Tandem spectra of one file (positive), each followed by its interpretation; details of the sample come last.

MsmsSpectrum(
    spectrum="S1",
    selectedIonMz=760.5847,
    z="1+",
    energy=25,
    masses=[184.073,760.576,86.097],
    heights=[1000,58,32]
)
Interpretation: C42H83NO8P+; most likely C42H82NO8P as [M+H]+. No structure assigned. Class: Glycerophospholipids. RT 1051 s.

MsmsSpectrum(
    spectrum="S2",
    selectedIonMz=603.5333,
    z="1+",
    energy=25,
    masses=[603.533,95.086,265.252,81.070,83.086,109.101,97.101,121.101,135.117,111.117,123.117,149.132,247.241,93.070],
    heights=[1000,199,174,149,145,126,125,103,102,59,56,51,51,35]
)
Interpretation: Composition C39H71O4+; not identified further. Class: Glycerolipids. RT 1051 s.

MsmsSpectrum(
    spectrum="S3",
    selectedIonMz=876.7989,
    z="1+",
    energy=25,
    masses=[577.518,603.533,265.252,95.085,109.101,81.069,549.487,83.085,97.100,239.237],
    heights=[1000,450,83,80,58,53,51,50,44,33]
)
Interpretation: triacylglycerol; TG 52:2; C55H102O6; [M+NH4]+. RT 1051 s.

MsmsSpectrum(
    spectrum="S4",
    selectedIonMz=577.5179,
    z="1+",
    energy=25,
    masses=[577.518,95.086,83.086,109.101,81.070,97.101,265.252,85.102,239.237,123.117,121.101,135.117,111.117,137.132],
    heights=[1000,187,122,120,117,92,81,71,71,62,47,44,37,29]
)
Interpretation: Composition C37H69O4+; not identified further. Class: Glycerolipids. RT 1052 s.

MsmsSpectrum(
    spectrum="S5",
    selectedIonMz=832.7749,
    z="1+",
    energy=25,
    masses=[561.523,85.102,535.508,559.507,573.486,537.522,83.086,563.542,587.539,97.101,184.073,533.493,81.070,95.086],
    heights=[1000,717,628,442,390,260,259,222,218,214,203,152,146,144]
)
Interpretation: C53H102NO5+; most likely C53H98O5 as [M+NH4]+. No structure assigned. Class: Glycerolipids. RT 1052 s.

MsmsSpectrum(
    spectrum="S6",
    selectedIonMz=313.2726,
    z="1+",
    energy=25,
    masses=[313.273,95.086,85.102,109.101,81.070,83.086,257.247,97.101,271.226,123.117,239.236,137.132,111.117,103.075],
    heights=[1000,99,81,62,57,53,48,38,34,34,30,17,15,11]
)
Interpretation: Composition C19H37O3+; not identified further. Possibly formed in the source. RT 1052 s.

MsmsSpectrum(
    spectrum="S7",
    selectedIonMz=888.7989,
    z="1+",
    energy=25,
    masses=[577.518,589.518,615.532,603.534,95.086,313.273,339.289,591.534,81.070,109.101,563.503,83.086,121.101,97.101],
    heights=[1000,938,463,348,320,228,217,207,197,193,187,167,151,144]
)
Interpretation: Level 3: TG 53:3 | C56H102O6 | [M+NH4]+. Only the total of carbons and double bonds is known. RT 1053 s.

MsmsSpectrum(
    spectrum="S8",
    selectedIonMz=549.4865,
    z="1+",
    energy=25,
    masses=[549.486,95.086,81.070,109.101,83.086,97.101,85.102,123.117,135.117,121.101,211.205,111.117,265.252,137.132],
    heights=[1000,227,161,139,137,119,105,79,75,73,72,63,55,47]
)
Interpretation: Composition C35H65O4+; not identified further. Class: Glycerolipids. RT 1053 s.

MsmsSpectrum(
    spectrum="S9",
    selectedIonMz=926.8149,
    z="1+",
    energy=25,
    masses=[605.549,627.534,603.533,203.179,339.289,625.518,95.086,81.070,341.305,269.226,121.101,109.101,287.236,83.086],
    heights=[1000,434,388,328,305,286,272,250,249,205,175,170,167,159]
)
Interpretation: C59H108NO6+; most likely C59H104O6 as [M+NH4]+. No structure assigned. Class: Glycerolipids. RT 1053 s.

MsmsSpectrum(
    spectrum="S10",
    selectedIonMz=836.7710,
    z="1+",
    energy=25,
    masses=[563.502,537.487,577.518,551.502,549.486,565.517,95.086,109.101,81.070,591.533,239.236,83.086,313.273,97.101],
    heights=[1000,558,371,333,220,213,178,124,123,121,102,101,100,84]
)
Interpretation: Level 3: TG 49:1 | C52H98O6 | [M+NH4]+. Only the total of carbons and double bonds is known. RT 1053 s.

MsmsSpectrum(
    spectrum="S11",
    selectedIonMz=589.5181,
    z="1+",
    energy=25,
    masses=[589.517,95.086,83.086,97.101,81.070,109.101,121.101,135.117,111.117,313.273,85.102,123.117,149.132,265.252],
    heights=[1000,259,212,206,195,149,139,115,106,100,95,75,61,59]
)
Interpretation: Composition C38H69O4+; not identified further. Class: Glycerolipids. RT 1053 s.

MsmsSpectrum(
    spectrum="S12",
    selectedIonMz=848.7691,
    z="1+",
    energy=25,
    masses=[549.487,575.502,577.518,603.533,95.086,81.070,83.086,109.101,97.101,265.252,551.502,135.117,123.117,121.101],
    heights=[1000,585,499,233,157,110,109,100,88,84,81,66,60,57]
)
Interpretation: Lipid: TG 50:2 (C53H98O6, [M+NH4]+). RT 1053 s.

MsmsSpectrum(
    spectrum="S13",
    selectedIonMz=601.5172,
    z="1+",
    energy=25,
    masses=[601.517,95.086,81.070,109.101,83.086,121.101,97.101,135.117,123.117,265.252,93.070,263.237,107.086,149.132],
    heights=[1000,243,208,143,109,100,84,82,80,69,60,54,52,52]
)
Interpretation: Composition C39H69O4+; not identified further. Class: Glycerolipids. RT 1054 s.

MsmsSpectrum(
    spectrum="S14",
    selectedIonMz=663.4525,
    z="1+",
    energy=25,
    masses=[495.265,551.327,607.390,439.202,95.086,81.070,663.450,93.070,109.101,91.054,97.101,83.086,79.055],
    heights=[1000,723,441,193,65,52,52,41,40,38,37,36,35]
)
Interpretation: C42H63O4P, seen as [M+H]+. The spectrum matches Tris(2,4-di-tert-butylphenyl)phosphate, CC(C)(C)c1ccc(OP(=O)(Oc2ccc(C(C)(C)C)cc2C(C)(C)C)Oc2ccc(C(C)(C)C)cc2C(C)(C)C)c(C(C)(C)C)c1 (MSI level 2). No standard was run, so an isomer is possible. Class: Organic acids and derivatives > Organic phosphoric acids and derivatives. RT 1054 s.

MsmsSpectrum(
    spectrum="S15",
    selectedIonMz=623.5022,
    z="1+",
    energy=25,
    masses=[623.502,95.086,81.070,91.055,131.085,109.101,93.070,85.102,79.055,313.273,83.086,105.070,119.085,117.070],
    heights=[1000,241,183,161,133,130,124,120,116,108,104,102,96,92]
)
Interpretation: C41H67O4+; most likely C41H68O5 as [M+H-H2O]+. No structure assigned. Class: Glycerolipids. RT 1054 s.

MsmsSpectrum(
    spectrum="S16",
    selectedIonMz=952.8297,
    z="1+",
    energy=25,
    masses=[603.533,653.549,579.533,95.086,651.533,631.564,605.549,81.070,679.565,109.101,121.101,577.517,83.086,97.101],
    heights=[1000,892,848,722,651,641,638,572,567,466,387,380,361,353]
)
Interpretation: Composition C61H110NO6+; not identified further. Class: Glycerolipids. RT 1054 s.

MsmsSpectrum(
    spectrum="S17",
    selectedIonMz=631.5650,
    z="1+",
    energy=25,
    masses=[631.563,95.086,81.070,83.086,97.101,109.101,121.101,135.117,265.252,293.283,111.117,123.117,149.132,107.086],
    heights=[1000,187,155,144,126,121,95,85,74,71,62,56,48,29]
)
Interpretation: Composition C41H75O4+; not identified further. Class: Glycerolipids. RT 1055 s.

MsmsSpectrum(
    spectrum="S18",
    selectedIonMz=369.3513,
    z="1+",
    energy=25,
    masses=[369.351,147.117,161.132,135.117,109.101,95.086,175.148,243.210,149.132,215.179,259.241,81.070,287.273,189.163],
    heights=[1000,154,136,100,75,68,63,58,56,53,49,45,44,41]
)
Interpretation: Composition C27H45+; not identified further. Class: Steroids and steroid derivatives. RT 1055 s.

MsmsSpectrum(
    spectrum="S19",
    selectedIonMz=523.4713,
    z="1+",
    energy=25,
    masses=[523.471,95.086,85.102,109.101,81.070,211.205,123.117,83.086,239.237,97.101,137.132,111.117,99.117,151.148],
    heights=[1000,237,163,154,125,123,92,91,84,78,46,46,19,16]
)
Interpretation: Best ion formula, uncertain: C33H63O4+. RT 1055 s.

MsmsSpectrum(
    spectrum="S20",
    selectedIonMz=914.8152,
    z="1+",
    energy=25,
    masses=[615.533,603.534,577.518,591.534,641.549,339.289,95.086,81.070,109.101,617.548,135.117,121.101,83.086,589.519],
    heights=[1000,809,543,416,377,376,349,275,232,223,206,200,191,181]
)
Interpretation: Lipid: TG 55:4 (C58H104O6, [M+NH4]+). RT 1055 s.

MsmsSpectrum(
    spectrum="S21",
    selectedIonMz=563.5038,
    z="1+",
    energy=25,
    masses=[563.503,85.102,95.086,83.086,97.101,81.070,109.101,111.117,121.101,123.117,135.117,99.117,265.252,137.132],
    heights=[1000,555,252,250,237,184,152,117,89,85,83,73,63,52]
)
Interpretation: C36H67O4+; most likely C36H68O5 as [M+H-H2O]+. No structure assigned. Class: Glycerolipids. RT 1055 s.

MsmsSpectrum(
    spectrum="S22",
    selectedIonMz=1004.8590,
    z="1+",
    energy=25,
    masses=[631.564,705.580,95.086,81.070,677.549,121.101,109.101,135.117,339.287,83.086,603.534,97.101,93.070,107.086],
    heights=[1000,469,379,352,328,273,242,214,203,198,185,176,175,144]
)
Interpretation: Lipid: TG 62:8 (C65H110O6, [M+NH4]+). Only the total of carbons and double bonds is known. RT 1056 s.

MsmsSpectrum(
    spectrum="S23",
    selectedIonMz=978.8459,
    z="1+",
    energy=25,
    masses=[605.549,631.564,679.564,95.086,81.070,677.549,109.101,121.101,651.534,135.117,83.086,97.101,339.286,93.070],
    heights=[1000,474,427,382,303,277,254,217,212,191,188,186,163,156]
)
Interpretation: Best ion formula, uncertain: C63H112NO6+. RT 1057 s.

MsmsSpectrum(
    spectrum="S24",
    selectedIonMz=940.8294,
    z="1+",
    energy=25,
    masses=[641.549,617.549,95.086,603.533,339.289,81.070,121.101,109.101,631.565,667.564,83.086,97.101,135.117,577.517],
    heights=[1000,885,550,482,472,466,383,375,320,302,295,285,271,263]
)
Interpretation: C60H110NO6+; most likely C60H106O6 as [M+NH4]+. No structure assigned. Class: Glycerolipids. RT 1057 s.

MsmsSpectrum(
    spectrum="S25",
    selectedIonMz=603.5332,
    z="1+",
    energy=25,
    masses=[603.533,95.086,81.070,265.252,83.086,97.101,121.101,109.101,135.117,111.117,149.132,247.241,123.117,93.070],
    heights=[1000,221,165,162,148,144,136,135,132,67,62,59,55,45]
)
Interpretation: Composition C39H71O4+; not identified further. Class: Glycerolipids. RT 1057 s.

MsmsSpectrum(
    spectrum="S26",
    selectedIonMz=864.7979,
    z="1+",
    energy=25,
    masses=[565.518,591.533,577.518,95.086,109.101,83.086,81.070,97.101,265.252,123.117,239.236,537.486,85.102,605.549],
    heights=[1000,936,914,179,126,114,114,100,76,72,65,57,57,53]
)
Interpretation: triacylglycerol; TG 51:1; C54H102O6; [M+NH4]+. Only the total of carbons and double bonds is known. RT 1057 s.

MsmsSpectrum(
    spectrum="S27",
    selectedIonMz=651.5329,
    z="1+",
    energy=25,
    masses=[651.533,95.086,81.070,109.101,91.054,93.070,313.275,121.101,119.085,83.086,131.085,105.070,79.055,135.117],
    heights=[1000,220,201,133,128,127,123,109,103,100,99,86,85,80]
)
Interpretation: C43H71O4+; most likely C43H72O5 as [M+H-H2O]+. No structure assigned. Class: Glycerolipids. RT 1058 s.

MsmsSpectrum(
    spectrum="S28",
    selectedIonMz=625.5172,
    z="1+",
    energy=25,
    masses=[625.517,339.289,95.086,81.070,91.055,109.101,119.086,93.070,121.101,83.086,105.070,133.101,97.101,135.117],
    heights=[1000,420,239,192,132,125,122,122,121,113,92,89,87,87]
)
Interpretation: C41H69O4+; most likely C41H70O5 as [M+H-H2O]+. No structure assigned. Class: Glycerolipids. RT 1058 s.

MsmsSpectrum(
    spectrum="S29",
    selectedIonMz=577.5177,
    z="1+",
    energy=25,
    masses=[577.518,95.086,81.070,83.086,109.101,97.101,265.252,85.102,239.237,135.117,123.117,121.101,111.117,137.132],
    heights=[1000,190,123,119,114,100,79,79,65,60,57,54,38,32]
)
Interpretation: Composition C37H69O4+; not identified further. Class: Glycerolipids. RT 1058 s.

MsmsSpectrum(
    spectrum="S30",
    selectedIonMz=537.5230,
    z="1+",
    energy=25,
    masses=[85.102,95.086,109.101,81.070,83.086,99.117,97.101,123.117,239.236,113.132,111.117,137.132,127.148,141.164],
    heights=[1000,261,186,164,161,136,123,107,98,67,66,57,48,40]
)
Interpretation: The ion is best explained as C35H69O3+. RT 1058 s.

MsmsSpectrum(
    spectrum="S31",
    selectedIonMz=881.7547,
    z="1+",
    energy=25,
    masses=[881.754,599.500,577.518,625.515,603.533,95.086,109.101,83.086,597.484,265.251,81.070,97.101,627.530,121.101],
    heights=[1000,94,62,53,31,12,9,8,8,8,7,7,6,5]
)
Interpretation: C55H102NaO6+; most likely C55H102O6 as [M+Na]+. No structure assigned. Class: Glycerolipids. RT 1059 s.

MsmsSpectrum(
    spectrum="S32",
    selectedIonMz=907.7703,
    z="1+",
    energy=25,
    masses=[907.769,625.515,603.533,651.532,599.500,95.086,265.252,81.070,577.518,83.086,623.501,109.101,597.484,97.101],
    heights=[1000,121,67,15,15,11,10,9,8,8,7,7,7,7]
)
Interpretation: C57H104NaO6+; most likely C57H104O6 as [M+Na]+. No structure assigned. Class: Glycerolipids. RT 1059 s.

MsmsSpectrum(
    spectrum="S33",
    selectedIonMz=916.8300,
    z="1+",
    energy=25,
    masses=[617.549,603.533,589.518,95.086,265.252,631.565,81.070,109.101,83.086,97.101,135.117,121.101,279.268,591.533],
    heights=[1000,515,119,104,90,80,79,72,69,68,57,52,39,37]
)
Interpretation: Lipid: TG 55:3 (C58H106O6, [M+NH4]+). Sum composition; the individual chains are not resolved. RT 1059 s.

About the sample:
Sample origin: Homo sapiens
Acquired on: ABI Sciex 6600 TripleTOF
This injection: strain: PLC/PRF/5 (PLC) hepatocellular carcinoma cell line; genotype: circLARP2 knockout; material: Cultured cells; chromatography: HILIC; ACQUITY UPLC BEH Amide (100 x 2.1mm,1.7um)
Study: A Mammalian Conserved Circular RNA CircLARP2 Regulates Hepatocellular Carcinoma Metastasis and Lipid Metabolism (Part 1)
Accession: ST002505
